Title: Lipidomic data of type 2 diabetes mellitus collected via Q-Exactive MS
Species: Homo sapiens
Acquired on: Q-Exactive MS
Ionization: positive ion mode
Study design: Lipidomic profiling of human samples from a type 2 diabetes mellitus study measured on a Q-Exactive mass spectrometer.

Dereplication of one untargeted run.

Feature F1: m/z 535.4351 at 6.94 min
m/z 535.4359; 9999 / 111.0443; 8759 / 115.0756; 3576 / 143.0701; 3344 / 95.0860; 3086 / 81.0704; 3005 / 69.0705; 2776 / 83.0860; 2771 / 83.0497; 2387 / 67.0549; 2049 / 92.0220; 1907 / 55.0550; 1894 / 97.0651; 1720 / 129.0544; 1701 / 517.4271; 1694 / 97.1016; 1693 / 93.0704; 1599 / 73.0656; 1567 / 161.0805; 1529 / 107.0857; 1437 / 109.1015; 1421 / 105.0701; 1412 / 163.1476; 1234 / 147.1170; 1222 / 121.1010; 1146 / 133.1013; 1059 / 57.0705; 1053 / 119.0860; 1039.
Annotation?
Level 4: C33H59O5+.
Peak formulas, by exact mass: 55.0550: C4H7+; 57.0705: C4H9+; 67.0549: C5H7+; 69.0705: C5H9+; 73.0656: C4H9O+; 81.0704: C6H9+; 83.0497: C5H7O+; 83.0860: C6H11+; 93.0704: C7H9+; 95.0860: C7H11+; 97.0651: C6H9O+; 97.1016: C7H13+; 105.0701: C8H9+; 107.0857: C8H11+; 109.1015: C8H13+; 111.0443: C6H7O2+; 115.0756: C6H11O2+; 119.0860: C9H11+; 121.1010: C9H13+; 129.0544: C6H9O3+; 133.1013: C10H13+; 143.0701: C7H11O3+; 147.1170: C11H15+; 161.0805: C7H13O4+; 163.1476: C12H19+; 517.4271: C33H57O4+ (H2O lost); 535.4359: C33H59O5+ precursor

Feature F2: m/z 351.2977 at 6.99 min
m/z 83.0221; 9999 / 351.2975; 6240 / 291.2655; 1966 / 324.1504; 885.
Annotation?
No confident match or formula.

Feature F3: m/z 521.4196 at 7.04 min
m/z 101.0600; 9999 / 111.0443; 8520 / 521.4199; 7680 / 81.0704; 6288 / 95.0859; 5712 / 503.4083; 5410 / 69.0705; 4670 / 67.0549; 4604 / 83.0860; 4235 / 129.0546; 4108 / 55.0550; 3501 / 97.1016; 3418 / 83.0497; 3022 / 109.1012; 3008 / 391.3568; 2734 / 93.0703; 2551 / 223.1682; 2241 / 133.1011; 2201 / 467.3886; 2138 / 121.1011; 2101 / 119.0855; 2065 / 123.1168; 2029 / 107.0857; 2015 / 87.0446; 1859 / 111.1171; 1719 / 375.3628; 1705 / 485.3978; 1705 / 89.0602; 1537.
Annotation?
Ion formula probably C32H57O5+. Another ion of the same compound would help confirm this. Confidence 0.53.
Peak formulas, by exact mass: 55.0550: C4H7+; 67.0549: C5H7+; 69.0705: C5H9+; 81.0704: C6H9+; 83.0497: C5H7O+; 83.0860: C6H11+; 87.0446: C4H7O2+; 93.0703: C7H9+; 95.0859: C7H11+; 97.1016: C7H13+; 101.0600: C5H9O2+; 107.0857: C8H11+; 109.1012: C8H13+; 111.0443: C6H7O2+; 111.1171: C8H15+; 119.0855: C9H11+; 121.1011: C9H13+; 123.1168: C9H15+; 129.0546: C6H9O3+; 133.1011: C10H13+; 375.3628: C26H47O+ (C6H10O4 lost); 391.3568: C26H47O2+ (C6H10O3 lost); 467.3886: C32H51O2+ (3 H2O lost); 521.4199: C32H57O5+ precursor

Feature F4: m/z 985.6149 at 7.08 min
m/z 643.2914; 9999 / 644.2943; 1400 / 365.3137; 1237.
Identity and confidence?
No annotation.

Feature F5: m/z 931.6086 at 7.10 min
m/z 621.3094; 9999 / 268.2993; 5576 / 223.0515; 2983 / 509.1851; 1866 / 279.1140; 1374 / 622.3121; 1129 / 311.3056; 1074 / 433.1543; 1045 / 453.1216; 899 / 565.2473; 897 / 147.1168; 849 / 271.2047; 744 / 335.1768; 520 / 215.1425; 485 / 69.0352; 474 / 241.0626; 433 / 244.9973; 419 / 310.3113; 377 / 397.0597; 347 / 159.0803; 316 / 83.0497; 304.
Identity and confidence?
Unassigned.

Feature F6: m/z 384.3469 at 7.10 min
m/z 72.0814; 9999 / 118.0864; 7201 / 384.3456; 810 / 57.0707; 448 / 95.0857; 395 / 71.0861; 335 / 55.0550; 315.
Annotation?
C23H46NO3+; most likely C23H45NO3 as [M+H]+. No structure assigned. Confidence 0.97.
Peak formulas, by exact mass: 57.0707: C4H9+; 72.0814: C4H10N+; 118.0864: C5H12NO2+; 384.3456: C23H46NO3+ precursor
Ranked candidates for C23H45NO3 [M+H]+: 2-(octadecanoylamino)pentanoic acid, CCCCCCCCCCCCCCCCCC(=O)NC(CCC)C(=O)O, p=0.07; N-Stearoyl valine, CCCCCCCCCCCCCCCCCC(=O)NC(C(=O)O)C(C)C, p=0.04; not listed, p=0.89

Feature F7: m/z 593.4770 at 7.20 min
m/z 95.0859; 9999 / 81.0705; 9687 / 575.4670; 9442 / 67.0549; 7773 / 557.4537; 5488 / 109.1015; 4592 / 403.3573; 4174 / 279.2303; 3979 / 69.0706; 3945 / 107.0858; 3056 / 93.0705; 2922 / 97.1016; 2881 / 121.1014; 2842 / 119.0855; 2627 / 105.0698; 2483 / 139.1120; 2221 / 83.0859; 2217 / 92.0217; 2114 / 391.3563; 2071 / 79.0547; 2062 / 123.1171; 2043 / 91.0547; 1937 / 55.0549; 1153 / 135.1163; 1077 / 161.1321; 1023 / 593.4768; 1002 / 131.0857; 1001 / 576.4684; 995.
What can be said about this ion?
Ion formula probably C36H65O6+. Confidence 0.76.
Peak formulas, by exact mass: 55.0549: C4H7+; 67.0549: C5H7+; 69.0706: C5H9+; 79.0547: C6H7+; 81.0705: C6H9+; 83.0859: C6H11+; 91.0547: C7H7+; 93.0705: C7H9+; 95.0859: C7H11+; 97.1016: C7H13+; 105.0698: C8H9+; 107.0858: C8H11+; 109.1015: C8H13+; 119.0855: C9H11+; 121.1014: C9H13+; 123.1171: C9H15+; 131.0857: C10H11+; 135.1163: C10H15+; 139.1120: C9H15O+; 161.1321: C12H17+; 403.3573: C27H47O2+ (C9H18O4 lost); 575.4670: C36H63O5+ (H2O lost); 593.4768: C36H65O6+ precursor

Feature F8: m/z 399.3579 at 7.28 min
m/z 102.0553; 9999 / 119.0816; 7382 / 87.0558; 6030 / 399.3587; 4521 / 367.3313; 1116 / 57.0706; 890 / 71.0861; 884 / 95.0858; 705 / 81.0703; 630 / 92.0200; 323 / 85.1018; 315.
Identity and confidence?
C23H47N2O3+; most likely C23H46N2O3 as [M+H]+. No structure assigned. Confidence 0.76.
Peak formulas, by exact mass: 57.0706: C4H9+; 71.0861: C5H11+; 81.0703: C6H9+; 87.0558: C3H7N2O+; 95.0858: C7H11+; 102.0553: C4H8NO2+; 119.0816: C4H11N2O2+; 399.3587: C23H47N2O3+ precursor

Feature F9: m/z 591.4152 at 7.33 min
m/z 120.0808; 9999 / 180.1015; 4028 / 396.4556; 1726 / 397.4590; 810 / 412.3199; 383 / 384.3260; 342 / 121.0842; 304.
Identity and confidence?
C37H55N2O4+; most likely C37H54N2O4 as [M+H]+. No structure assigned. Confidence 0.93.
Peak formulas, by exact mass: 120.0808: C8H10N+; 180.1015: C10H14NO2+
Ranked candidates for C37H54N2O4 [M+H]+: CCCCCCCCC=CCCCCCCCC(=O)NC(Cc1ccccc1)C(=O)NC(Cc1ccccc1)C(=O)OC (in silico), p=0.17; not listed, p=0.83

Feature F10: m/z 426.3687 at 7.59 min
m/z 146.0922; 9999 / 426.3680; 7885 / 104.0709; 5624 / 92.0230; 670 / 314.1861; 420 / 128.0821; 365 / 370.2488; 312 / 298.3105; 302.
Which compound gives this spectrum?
No confident match or formula.

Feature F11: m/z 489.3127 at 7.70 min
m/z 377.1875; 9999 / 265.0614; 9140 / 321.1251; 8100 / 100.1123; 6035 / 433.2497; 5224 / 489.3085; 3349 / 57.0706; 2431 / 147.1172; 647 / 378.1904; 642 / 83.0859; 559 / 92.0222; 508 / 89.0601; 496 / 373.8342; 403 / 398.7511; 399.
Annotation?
C29H46O4P+; most likely C29H45O4P as [M+H]+. No structure assigned. Confidence 0.93.
Peak formulas, by exact mass: 57.0706: C4H9+; 83.0859: C6H11+; 147.1172: C11H15+; 321.1251: C17H22O4P+ (C12H24 lost); 377.1875: C21H30O4P+ (C8H16 lost); 489.3085: C29H46O4P+ precursor
Ranked candidates for C29H45O4P [M+H]+: bis(2,4-ditert-butylphenyl) methyl phosphate, COP(=O)(Oc1ccc(C(C)(C)C)cc1C(C)(C)C)Oc1ccc(C(C)(C)C)cc1C(C)(C)C, p=0.30; Cc1cc(C(C)(C)C)c(OP(=O)(O)Oc2ccc(C(C)(C)C)cc2C(C)(C)C)c(C(C)(C)C)c1 (in silico), p=0.08; not listed, p=0.62

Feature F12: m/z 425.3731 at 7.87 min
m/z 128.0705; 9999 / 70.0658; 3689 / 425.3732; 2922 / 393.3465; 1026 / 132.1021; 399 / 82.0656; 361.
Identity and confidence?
C25H49N2O3+; most likely C25H48N2O3 as [M+H]+. No structure assigned. Confidence 0.96.
Peak formulas, by exact mass: 70.0658: C4H8N+; 128.0705: C6H10NO2+; 425.3732: C25H49N2O3+ precursor
Ranked candidates for C25H48N2O3 [M+H]+: CCCCCCCCCCCCCCCCCCNC(=O)C1CCCN1C(=O)OC (in silico), p=0.16; not listed, p=0.84

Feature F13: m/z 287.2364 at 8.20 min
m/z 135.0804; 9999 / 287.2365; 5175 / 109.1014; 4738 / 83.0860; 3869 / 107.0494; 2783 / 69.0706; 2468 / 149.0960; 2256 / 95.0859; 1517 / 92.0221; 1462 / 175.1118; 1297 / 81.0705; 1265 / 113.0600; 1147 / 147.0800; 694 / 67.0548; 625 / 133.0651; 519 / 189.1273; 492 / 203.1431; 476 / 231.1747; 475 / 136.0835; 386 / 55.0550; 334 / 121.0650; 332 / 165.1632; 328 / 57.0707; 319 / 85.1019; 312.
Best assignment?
The ion is C20H31O+. Confidence 1.00.
Peak formulas, by exact mass: 67.0548: C5H7+; 69.0706: C5H9+; 81.0705: C6H9+; 83.0860: C6H11+; 95.0859: C7H11+ (C13H20O lost); 107.0494: C7H7O+ (C13H24 lost); 109.1014: C8H13+ (C12H18O lost); 133.0651: C9H9O+ (C11H22 lost); 135.0804: C9H11O+ (C11H20 lost); 147.0800: C10H11O+ (C10H20 lost); 149.0960: C10H13O+ (C10H18 lost); 175.1118: C12H15O+ (C8H16 lost); 189.1273: C13H17O+ (C7H14 lost); 203.1431: C14H19O+ (C6H12 lost); 231.1747: C16H23O+ (C4H8 lost); 287.2365: C20H31O+ precursor

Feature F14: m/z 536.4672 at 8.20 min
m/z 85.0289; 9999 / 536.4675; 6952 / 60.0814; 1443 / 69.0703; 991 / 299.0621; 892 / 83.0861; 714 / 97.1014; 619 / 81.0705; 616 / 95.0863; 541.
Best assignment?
The ion is C33H62NO4+. Confidence 0.98.
Peak formulas, by exact mass: 60.0814: C3H10N+; 69.0703: C5H9+; 81.0705: C6H9+; 83.0861: C6H11+; 85.0289: C4H5O2+; 95.0863: C7H11+; 97.1014: C7H13+; 536.4675: C33H62NO4+ precursor

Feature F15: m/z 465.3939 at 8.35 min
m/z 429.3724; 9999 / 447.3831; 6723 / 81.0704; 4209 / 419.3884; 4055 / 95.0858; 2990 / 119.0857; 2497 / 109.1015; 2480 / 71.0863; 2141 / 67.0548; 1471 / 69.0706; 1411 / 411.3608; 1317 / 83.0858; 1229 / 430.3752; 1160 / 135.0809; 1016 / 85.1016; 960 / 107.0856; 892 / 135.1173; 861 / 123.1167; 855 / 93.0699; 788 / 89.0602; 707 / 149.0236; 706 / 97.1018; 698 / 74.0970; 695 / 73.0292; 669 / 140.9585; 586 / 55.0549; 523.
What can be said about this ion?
The ion is C29H53O4+. Another ion of the same compound would help confirm this. Confidence 0.94.
Peak formulas, by exact mass: 55.0549: C4H7+; 67.0548: C5H7+; 69.0706: C5H9+; 71.0863: C5H11+; 73.0292: C3H5O2+; 81.0704: C6H9+; 83.0858: C6H11+; 85.1016: C6H13+; 93.0699: C7H9+; 95.0858: C7H11+; 97.1018: C7H13+; 107.0856: C8H11+; 109.1015: C8H13+; 119.0857: C9H11+; 123.1167: C9H15+; 135.0809: C9H11O+; 135.1173: C10H15+; 419.3884: C28H51O2+ (CH2O2 lost); 429.3724: C29H49O2+ (2 H2O lost); 447.3831: C29H51O3+ (H2O lost)

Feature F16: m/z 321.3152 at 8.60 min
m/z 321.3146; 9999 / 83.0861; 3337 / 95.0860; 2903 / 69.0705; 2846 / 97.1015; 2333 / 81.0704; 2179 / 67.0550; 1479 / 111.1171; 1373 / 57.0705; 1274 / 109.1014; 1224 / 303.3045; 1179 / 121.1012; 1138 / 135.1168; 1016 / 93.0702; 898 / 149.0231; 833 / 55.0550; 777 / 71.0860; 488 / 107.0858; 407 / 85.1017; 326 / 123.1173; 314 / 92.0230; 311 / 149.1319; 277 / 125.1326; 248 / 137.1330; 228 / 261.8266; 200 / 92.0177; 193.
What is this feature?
The ion is C22H41O+. Possibly formed in the source. Confidence 1.00.
Peak formulas, by exact mass: 55.0550: C4H7+; 57.0705: C4H9+; 67.0550: C5H7+; 69.0705: C5H9+; 71.0860: C5H11+; 81.0704: C6H9+; 83.0861: C6H11+; 85.1017: C6H13+; 93.0702: C7H9+; 95.0860: C7H11+; 97.1015: C7H13+; 107.0858: C8H11+; 109.1014: C8H13+; 111.1171: C8H15+; 121.1012: C9H13+; 123.1173: C9H15+ (C13H26O lost); 125.1326: C9H17+ (C13H24O lost); 135.1168: C10H15+ (C12H26O lost); 137.1330: C10H17+ (C12H24O lost); 149.1319: C11H17+ (C11H24O lost); 303.3045: C22H39+ (H2O lost); 321.3146: C22H41O+ precursor

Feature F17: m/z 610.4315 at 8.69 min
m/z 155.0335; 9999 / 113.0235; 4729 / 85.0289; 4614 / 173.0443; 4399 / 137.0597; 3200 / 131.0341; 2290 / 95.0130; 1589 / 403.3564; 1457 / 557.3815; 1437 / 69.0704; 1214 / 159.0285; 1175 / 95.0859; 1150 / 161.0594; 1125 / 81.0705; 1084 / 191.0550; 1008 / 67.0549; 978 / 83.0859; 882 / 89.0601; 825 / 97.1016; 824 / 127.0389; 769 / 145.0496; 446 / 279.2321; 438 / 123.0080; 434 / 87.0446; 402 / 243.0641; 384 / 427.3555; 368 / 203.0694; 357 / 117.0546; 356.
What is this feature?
C34H60NO8+; most likely C34H56O8 as [M+NH4]+. No structure assigned. Confidence 0.97.
Peak formulas, by exact mass: 67.0549: C5H7+; 69.0704: C5H9+; 81.0705: C6H9+; 83.0859: C6H11+; 85.0289: C4H5O2+; 87.0446: C4H7O2+; 95.0130: C5H3O2+; 95.0859: C7H11+; 97.1016: C7H13+; 113.0235: C5H5O3+; 127.0389: C6H7O3+; 131.0341: C5H7O4+; 137.0597: C8H9O2+; 145.0496: C6H9O4+; 155.0335: C7H7O4+; 159.0285: C6H7O5+; 161.0594: C10H9O2+; 173.0443: C7H9O5+; 191.0550: C7H11O6+; 279.2321: C18H31O2+

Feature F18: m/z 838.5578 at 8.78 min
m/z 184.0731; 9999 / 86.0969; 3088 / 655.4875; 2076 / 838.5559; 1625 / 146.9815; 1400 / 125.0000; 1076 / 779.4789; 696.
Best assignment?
The ion is C46H81NO10P+. Class: Glycerophospholipids. Confidence 0.97.
Peak formulas, by exact mass: 86.0969: C5H12N+; 125.0000: C2H6O4P+; 184.0731: C5H15NO4P+; 655.4875: C41H68O4P+ (C5H13NO6 lost); 838.5559: C46H81NO10P+ precursor

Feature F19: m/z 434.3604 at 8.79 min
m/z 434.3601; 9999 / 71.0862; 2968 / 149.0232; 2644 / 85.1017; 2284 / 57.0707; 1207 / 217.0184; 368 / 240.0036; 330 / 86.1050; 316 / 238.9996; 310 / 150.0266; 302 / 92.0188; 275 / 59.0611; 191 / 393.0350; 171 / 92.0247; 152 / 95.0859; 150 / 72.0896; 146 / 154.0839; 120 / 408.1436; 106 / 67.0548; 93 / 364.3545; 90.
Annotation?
C25H49NNaO3+; most likely C25H49NO3 as [M+Na]+. No structure assigned. Another ion of the same compound would help confirm this. Confidence 0.93.
Peak formulas, by exact mass: 57.0707: C4H9+; 71.0862: C5H11+; 85.1017: C6H13+; 95.0859: C7H11+; 154.0839: C6H13NNaO2+; 434.3601: C25H49NNaO3+ precursor

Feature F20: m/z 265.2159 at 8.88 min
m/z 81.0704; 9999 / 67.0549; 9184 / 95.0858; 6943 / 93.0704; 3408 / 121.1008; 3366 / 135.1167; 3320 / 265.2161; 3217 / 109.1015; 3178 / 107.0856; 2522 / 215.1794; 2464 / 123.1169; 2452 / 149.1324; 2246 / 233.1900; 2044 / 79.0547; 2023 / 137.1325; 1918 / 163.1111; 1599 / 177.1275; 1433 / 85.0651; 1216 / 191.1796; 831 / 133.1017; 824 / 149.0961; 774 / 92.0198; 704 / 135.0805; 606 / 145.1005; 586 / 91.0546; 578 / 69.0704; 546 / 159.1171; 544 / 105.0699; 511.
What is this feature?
The ion is C17H29O2+. Class: Fatty Acyls. Confidence 1.00.
Peak formulas, by exact mass: 67.0549: C5H7+ (C12H22O2 lost); 69.0704: C5H9+ (C12H20O2 lost); 79.0547: C6H7+ (C11H22O2 lost); 81.0704: C6H9+ (C11H20O2 lost); 85.0651: C5H9O+ (C12H20O lost); 91.0546: C7H7+ (C10H22O2 lost); 93.0704: C7H9+ (C10H20O2 lost); 95.0858: C7H11+ (C10H18O2 lost); 105.0699: C8H9+ (C9H20O2 lost); 107.0856: C8H11+ (C9H18O2 lost); 109.1015: C8H13+ (C9H16O2 lost); 121.1008: C9H13+ (C8H16O2 lost); 123.1169: C9H15+ (C8H14O2 lost); 133.1017: C10H13+ (C7H16O2 lost); 135.0805: C9H11O+ (C8H18O lost); 135.1167: C10H15+ (C7H14O2 lost); 137.1325: C10H17+ (C7H12O2 lost); 149.0961: C10H13O+ (C7H16O lost); 149.1324: C11H17+ (C6H12O2 lost); 177.1275: C12H17O+ (C5H12O lost); 191.1796: C14H23+ (C3H6O2 lost); 215.1794: C16H23+ (CH6O2 lost); 233.1900: C16H25O+ (CH4O lost); 265.2161: C17H29O2+ precursor

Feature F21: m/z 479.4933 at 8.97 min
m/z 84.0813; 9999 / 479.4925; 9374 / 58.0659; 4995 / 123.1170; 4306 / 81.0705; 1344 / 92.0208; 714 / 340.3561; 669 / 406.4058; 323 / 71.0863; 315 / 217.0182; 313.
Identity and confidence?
C31H63N2O+; most likely C31H62N2O as [M+H]+. No structure assigned. Confidence 0.91.
Peak formulas, by exact mass: 58.0659: C3H8N+; 81.0705: C6H9+; 84.0813: C5H10N+; 123.1170: C9H15+; 479.4925: C31H63N2O+ precursor
Ranked candidates for C31H62N2O [M+H]+: CCCCCCCCCCCCCCCCCCCCCC(=O)NC1CC(C)(C)NC(C)(C)C1 (in silico), p=0.19; not listed, p=0.81

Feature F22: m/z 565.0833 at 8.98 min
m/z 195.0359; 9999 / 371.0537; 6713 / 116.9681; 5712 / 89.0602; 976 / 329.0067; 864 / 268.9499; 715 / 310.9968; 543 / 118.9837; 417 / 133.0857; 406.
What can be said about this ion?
Not annotated.
